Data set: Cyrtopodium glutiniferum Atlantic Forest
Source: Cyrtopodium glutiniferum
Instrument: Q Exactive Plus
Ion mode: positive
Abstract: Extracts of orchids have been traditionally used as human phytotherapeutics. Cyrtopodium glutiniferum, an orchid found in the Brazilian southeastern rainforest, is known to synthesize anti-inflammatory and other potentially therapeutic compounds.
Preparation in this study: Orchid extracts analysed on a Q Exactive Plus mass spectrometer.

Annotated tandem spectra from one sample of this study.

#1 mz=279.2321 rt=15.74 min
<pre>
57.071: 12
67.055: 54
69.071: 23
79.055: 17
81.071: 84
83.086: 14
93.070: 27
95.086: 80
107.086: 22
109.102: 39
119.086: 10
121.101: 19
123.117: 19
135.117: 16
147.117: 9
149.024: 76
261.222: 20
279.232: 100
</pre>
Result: Ion formula C18H31O2+; adduct and structure open. Likely class: Fatty Acyls.
Peak assignments: 57.071 C4H9+; 67.055 C5H7+; 69.071 C5H9+; 79.055 C6H7+; 81.071 C6H9+; 83.086 C6H11+; 93.070 C7H9+; 95.086 C7H11+; 107.086 C8H11+; 109.102 C8H13+; 119.086 C9H11+; 121.101 C9H13+; 123.117 C9H15+; 135.117 C10H15+; 147.117 C11H15+; 261.222 C18H29O+ (H2O lost); 279.232 precursor

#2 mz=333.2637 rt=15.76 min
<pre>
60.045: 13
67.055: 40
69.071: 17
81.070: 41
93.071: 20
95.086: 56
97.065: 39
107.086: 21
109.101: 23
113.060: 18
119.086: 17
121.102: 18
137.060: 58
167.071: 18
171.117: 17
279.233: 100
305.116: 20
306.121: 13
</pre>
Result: Ion C18H37O5+, likely [M+H]+ of C18H36O5; structure open. Likely class: Fatty Acyls.
Peak assignments: 67.055 C5H7+; 69.071 C5H9+; 81.070 C6H9+; 93.071 C7H9+; 95.086 C7H11+; 97.065 C6H9O+; 107.086 C8H11+; 109.101 C8H13+; 113.060 C6H9O2+; 119.086 C9H11+; 121.102 C9H13+; 137.060 C8H9O2+; 171.117 C13H15+; 279.233 C18H31O2+ (3 H2O lost)

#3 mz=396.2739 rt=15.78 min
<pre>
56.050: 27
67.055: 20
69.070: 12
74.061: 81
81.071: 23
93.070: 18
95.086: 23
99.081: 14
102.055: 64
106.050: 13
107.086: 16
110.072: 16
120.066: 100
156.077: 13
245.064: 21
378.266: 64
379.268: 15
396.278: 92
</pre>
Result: Ion C22H38NO5+, likely [M+H]+ of C22H37NO5; structure open. Likely class: Carboxylic acids and derivatives.
Peak assignments: 56.050 C3H6N+; 67.055 C5H7+; 69.070 C5H9+; 74.061 C3H8NO+; 81.071 C6H9+; 93.070 C7H9+; 95.086 C7H11+; 99.081 C6H11O+; 102.055 C4H8NO2+; 106.050 C3H8NO3+; 107.086 C8H11+; 120.066 C4H10NO3+; 378.266 C22H36NO4+ (H2O lost); 396.278 precursor

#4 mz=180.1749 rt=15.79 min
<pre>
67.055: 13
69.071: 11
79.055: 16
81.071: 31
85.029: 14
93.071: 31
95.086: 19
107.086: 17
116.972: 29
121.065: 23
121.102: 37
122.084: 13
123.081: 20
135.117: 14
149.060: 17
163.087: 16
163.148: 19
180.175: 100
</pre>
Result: Ion formula C12H22N+; adduct and structure open. Possibly formed in the source.
Peak assignments: 67.055 C5H7+; 69.071 C5H9+; 79.055 C6H7+; 81.071 C6H9+ (C6H13N lost); 93.071 C7H9+ (C5H13N lost); 95.086 C7H11+ (C5H11N lost); 107.086 C8H11+ (C4H11N lost); 121.102 C9H13+ (C3H9N lost); 135.117 C10H15+ (C2H7N lost); 163.148 C12H19+ (NH3 lost); 180.175 precursor

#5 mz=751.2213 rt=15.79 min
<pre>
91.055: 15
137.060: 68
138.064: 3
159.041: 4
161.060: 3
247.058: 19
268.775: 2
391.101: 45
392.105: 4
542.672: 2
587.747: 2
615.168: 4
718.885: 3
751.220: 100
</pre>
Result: Ion C36H40NaO16+, likely [M+Na]+ of C36H40O16; structure open.
Peak assignments: 91.055 C7H7+; 137.060 C8H9O2+; 159.041 C8H8NaO2+; 247.058 C11H12NaO5+; 391.101 C17H20NaO9+; 751.220 precursor

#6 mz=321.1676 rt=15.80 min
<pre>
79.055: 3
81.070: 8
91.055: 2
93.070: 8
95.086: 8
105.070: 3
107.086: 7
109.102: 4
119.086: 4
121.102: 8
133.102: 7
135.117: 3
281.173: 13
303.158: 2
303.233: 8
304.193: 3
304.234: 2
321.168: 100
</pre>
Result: Ion C16H26NaO5+, likely [M+Na]+ of C16H26O5; structure open.
Peak assignments: 79.055 C6H7+; 81.070 C6H9+; 91.055 C7H7+; 93.070 C7H9+; 95.086 C7H11+; 105.070 C8H9+; 107.086 C8H11+; 109.102 C8H13+; 119.086 C9H11+; 121.102 C9H13+; 133.102 C10H13+; 135.117 C10H15+; 303.158 C16H24NaO4+ (H2O lost); 321.168 precursor

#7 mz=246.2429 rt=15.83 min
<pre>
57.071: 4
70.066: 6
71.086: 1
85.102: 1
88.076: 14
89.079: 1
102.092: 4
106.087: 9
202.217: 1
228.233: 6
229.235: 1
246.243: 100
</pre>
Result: Ion formula C14H32NO2+; adduct and structure open.
Peak assignments: 57.071 C4H9+; 71.086 C5H11+; 85.102 C6H13+; 202.217 C12H28NO+ (C2H4O lost); 228.233 C14H30NO+ (H2O lost); 246.243 precursor

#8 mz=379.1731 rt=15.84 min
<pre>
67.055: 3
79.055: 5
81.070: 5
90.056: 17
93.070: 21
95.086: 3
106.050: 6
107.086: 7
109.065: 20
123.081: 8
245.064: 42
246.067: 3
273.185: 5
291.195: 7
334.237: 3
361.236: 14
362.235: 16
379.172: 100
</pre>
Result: Ion C18H28NaO7+, likely [M+Na]+ of C18H28O7; structure open.
Peak assignments: 67.055 C5H7+; 79.055 C6H7+; 81.070 C6H9+; 93.070 C7H9+; 95.086 C7H11+; 107.086 C8H11+; 109.065 C7H9O+; 123.081 C8H11O+; 245.064 C8H14NaO7+; 273.185 C16H26NaO2+; 291.195 C16H28NaO3+ (C2O4 lost); 379.172 precursor

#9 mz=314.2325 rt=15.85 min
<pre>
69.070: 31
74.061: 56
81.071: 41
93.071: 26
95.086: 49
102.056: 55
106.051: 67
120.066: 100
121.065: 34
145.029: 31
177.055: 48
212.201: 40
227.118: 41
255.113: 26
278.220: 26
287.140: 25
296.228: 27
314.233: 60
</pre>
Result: Ion formula C17H32NO4+; adduct and structure open.
Peak assignments: 69.070 C5H9+; 74.061 C3H8NO+; 81.071 C6H9+; 93.071 C7H9+; 95.086 C7H11+; 102.056 C4H8NO2+; 106.051 C3H8NO3+; 120.066 C4H10NO3+; 121.065 C8H9O+; 314.233 precursor

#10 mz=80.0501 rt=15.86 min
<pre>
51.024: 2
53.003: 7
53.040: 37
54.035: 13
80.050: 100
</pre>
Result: No confident match or formula.

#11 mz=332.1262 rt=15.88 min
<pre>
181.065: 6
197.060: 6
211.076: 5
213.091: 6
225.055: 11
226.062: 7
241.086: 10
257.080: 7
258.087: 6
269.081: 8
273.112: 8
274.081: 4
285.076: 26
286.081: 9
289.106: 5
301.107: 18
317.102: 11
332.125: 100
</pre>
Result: No annotation.

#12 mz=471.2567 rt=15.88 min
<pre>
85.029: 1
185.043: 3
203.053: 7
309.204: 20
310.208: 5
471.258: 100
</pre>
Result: Ion C22H40NaO9+, likely [M+Na]+ of C22H40O9; structure open.
Peak assignments: 185.043 C6H10NaO5+; 203.053 C6H12NaO6+; 309.204 C16H30NaO4+; 471.258 precursor

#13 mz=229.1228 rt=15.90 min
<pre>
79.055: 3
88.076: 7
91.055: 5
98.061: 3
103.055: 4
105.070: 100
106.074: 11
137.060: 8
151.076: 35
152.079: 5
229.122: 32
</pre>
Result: Ion C15H17O2+, likely [M+H]+ of C15H16O2; structure open. Likely class: Stilbenes.
Chance of each structure for C15H16O2 [M+H]+: COc1cc(O)cc(CCc2ccccc2)c1 0.29; not listed 0.71
Peak assignments: 91.055 C7H7+; 105.070 C8H9+; 137.060 C8H9O2+ (C7H8 lost); 151.076 C9H11O2+ (C6H6 lost); 229.122 precursor

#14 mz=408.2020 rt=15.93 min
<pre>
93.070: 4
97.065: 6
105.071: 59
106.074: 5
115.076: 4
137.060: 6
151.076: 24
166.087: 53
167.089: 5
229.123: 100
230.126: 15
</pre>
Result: Ion formula C21H30NO7+; adduct and structure open. Likely class: Stilbenes.
Peak assignments: 97.065 C6H9O+; 105.071 C8H9+; 137.060 C8H9O2+; 151.076 C9H11O2+; 166.087 C9H12NO2+; 229.123 C15H17O2+

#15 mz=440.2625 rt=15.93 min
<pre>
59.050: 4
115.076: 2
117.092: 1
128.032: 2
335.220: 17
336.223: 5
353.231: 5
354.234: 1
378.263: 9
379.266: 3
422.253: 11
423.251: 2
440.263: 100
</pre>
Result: Ion C21H39NNaO7+, likely [M+Na]+ of C21H39NO7; structure open.
Peak assignments: 59.050 C3H7O+; 115.076 C6H11O2+; 128.032 C3H7NNaO3+; 335.220 C18H32NaO4+; 353.231 C18H34NaO5+ (C3H5NO2 lost); 378.263 C20H37NNaO4+ (CH2O3 lost); 422.253 C21H37NNaO6+ (H2O lost); 440.263 precursor

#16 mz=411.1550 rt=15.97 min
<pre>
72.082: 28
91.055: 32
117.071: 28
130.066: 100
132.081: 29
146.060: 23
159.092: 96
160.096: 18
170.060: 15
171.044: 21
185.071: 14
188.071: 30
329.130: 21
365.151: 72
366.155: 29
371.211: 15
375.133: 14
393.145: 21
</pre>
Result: Ion formula C22H23N2O6+; adduct and structure open. Likely class: Carboxylic acids and derivatives.
Peak assignments: 72.082 C4H10N+; 91.055 C7H7+; 117.071 C9H9+; 130.066 C9H8N+; 132.081 C9H10N+; 146.060 C9H8NO+; 159.092 C10H11N2+; 170.060 C11H8NO+; 171.044 C11H7O2+; 185.071 C11H9N2O+; 188.071 C11H10NO2+; 329.130 C21H17N2O2+ (CH6O4 lost); 365.151 C21H21N2O4+ (CH2O2 lost)

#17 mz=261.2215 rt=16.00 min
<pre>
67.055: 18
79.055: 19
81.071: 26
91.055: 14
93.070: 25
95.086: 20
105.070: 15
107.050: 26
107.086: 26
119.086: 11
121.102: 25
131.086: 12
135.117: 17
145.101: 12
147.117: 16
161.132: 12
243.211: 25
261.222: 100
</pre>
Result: Ion formula C18H29O+; adduct and structure open.
Peak assignments: 67.055 C5H7+; 79.055 C6H7+; 81.071 C6H9+; 91.055 C7H7+; 93.070 C7H9+; 95.086 C7H11+; 105.070 C8H9+; 107.050 C7H7O+; 107.086 C8H11+; 119.086 C9H11+; 121.102 C9H13+; 131.086 C10H11+; 135.117 C10H15+; 145.101 C11H13+; 147.117 C11H15+; 161.132 C12H17+; 243.211 C18H27+ (H2O lost); 261.222 precursor

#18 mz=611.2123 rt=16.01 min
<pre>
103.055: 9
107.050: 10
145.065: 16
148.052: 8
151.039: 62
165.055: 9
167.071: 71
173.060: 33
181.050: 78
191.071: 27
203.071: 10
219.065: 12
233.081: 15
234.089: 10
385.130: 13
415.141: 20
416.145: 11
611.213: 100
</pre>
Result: Ion formula C32H35O12+; adduct and structure open. Likely class: Furanoid lignans.
Peak assignments: 103.055 C8H7+; 107.050 C7H7O+; 145.065 C10H9O+; 151.039 C8H7O3+; 165.055 C9H9O3+; 167.071 C9H11O3+; 173.060 C11H9O2+; 181.050 C9H9O4+; 191.071 C11H11O3+; 203.071 C12H11O3+; 219.065 C12H11O4+; 233.081 C13H13O4+; 385.130 C21H21O7+; 415.141 C22H23O8+; 611.213 precursor

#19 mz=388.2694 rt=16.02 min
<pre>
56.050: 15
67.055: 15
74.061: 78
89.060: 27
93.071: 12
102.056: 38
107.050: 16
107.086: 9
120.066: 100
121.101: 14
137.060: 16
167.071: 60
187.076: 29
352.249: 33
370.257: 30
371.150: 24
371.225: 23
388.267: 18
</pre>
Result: Ion C20H38NO6+, likely [M+H]+ of C20H37NO6; structure open.
Peak assignments: 56.050 C3H6N+; 67.055 C5H7+; 74.061 C3H8NO+; 89.060 C4H9O2+; 93.071 C7H9+; 102.056 C4H8NO2+; 107.050 C7H7O+; 107.086 C8H11+; 120.066 C4H10NO3+; 121.101 C9H13+; 137.060 C8H9O2+; 167.071 C9H11O3+; 187.076 C12H11O2+; 352.249 C20H34NO4+ (2 H2O lost); 388.267 precursor

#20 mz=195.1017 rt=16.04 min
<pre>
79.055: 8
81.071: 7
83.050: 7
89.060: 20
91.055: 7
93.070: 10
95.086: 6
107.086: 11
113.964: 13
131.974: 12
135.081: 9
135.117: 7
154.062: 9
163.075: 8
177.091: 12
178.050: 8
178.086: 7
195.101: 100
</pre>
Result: Ion formula C11H15O3+; adduct and structure open.
Chance of each structure for C11H14O3 [M+H]+: 8,8-dimethyl-3,4,5,6-tetrahydrochromene-2,7-dione, CC1(C)C(=O)CCC2=C1OC(=O)CC2 0.07; Dehydrololiolide, (R)-, CC1(C)CC(=O)CC2(C)OC(=O)C=C12 0.06; not listed 0.87
Peak assignments: 79.055 C6H7+; 81.071 C6H9+; 83.050 C5H7O+; 91.055 C7H7+; 93.070 C7H9+; 95.086 C7H11+; 107.086 C8H11+ (C3H4O3 lost); 135.081 C9H11O+ (C2H4O2 lost); 154.062 C8H10O3+•; 163.075 C10H11O2+ (CH4O lost); 195.101 precursor

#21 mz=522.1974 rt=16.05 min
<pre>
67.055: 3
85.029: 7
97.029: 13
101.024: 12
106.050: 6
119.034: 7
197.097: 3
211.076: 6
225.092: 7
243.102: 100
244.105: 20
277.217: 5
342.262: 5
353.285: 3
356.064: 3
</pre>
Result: Ion formula C25H32NO11+; adduct and structure open.
Peak assignments: 85.029 C4H5O2+; 97.029 C5H5O2+; 101.024 C4H5O3+; 106.050 C3H8NO3+; 119.034 C4H7O4+; 211.076 C14H11O2+; 225.092 C15H13O2+; 243.102 C15H15O3+

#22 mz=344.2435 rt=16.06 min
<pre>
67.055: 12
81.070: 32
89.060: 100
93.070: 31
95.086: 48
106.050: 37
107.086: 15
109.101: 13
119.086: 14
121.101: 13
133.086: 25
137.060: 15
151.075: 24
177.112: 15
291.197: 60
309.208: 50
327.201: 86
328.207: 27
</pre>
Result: Ion formula C18H34NO5+; adduct and structure open.
Peak assignments: 67.055 C5H7+; 81.070 C6H9+; 93.070 C7H9+; 95.086 C7H11+; 107.086 C8H11+; 109.101 C8H13+; 119.086 C9H11+; 121.101 C9H13+; 137.060 C8H9O2+; 151.075 C9H11O2+; 291.197 C18H27O3+ (2 H2O + NH3 lost); 309.208 C18H29O4+ (H2O + NH3 lost)

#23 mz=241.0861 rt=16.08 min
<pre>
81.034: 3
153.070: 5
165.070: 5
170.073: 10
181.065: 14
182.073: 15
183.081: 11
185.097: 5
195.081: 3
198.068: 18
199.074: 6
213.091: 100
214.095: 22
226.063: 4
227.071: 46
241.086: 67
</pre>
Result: Ion formula C15H13O3+; adduct and structure open.
Peak assignments: 153.070 C12H9+ (C3H4O3 lost); 165.070 C13H9+ (C2H4O3 lost); 181.065 C13H9O+ (C2H4O2 lost); 182.073 C13H10O+•; 183.081 C13H11O+ (C2H2O2 lost); 185.097 C13H13O+ (C2O2 lost); 198.068 C13H10O2+•; 213.091 C14H13O2+ (CO lost); 227.071 C14H11O3+ (CH2 lost); 241.086 precursor

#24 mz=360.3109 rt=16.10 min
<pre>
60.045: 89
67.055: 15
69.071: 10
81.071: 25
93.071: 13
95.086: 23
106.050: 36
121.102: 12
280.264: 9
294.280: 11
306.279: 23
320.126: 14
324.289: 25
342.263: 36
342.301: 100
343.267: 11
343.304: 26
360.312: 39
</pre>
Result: Ion C20H42NO4+, likely [M+H]+ of C20H41NO4; structure open.
Peak assignments: 60.045 C2H6NO+; 67.055 C5H7+; 69.071 C5H9+; 81.071 C6H9+; 93.071 C7H9+; 95.086 C7H11+; 106.050 C3H8NO3+; 121.102 C9H13+; 280.264 C18H34NO+ (C2H8O3 lost); 294.280 C19H36NO+ (CH6O3 lost); 342.301 C20H40NO3+ (H2O lost); 360.312 precursor

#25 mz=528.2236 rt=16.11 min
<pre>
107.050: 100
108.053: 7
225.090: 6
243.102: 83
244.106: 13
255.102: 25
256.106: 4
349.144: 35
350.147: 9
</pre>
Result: Ion C28H34NO9+, likely [M+NH4]+ of C28H30O9; structure open.
Peak assignments: 107.050 C7H7O+; 243.102 C15H15O3+; 255.102 C16H15O3+; 349.144 C22H21O4+

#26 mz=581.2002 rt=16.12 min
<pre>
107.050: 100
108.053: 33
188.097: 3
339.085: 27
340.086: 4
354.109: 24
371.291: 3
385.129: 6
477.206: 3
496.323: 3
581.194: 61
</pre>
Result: Unassigned.

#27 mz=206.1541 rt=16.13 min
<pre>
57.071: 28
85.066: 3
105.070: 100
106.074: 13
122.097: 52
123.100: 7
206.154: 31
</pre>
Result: Ion C13H20NO+, likely [M+H]+ of C13H19NO; structure open. Likely class: Fatty Acyls.
Chance of each structure for C13H19NO [M+H]+: N-(2-phenylethyl)pentanamide, CCCCC(=O)NCCc1ccccc1 0.19; 3-methyl-n-(2-phenylethyl)butanamide, CC(C)CC(=O)NCCc1ccccc1 0.19; 2-Methylbutyric acid 2-phenylethylamide, CCC(C)C(=O)NCCc1ccccc1 0.03; not listed 0.59
Peak assignments: 57.071 C4H9+; 105.070 C8H9+; 122.097 C8H12N+ (C5H8O lost); 206.154 precursor

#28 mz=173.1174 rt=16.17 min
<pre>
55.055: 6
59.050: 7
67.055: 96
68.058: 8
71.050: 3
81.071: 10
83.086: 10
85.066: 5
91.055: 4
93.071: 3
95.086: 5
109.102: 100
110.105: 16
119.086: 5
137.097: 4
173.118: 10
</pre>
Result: Ion C9H17O3+, likely [M+H]+ of C9H16O3; structure open.
Chance of each structure for C9H16O3 [M+H]+: FA 9:1+1O, O=CCCCCCCCC(=O)O 0.14; not listed 0.86
Peak assignments: 55.055 C4H7+; 59.050 C3H7O+; 67.055 C5H7+; 81.071 C6H9+ (C3H8O3 lost); 83.086 C6H11+ (C3H6O3 lost); 85.066 C5H9O+ (C4H8O2 lost); 95.086 C7H11+ (C2H6O3 lost); 109.102 C8H13+ (CH2O2 + H2O lost); 119.086 C9H11+ (3 H2O lost); 173.118 precursor

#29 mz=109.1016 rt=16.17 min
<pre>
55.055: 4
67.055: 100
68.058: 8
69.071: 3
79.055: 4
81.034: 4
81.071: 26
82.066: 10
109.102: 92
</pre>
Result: Ion formula C8H13+; adduct and structure open.
Peak assignments: 55.055 C4H7+ (C4H6 lost); 67.055 C5H7+ (C3H6 lost); 79.055 C6H7+ (C2H6 lost); 81.071 C6H9+ (C2H4 lost); 109.102 precursor
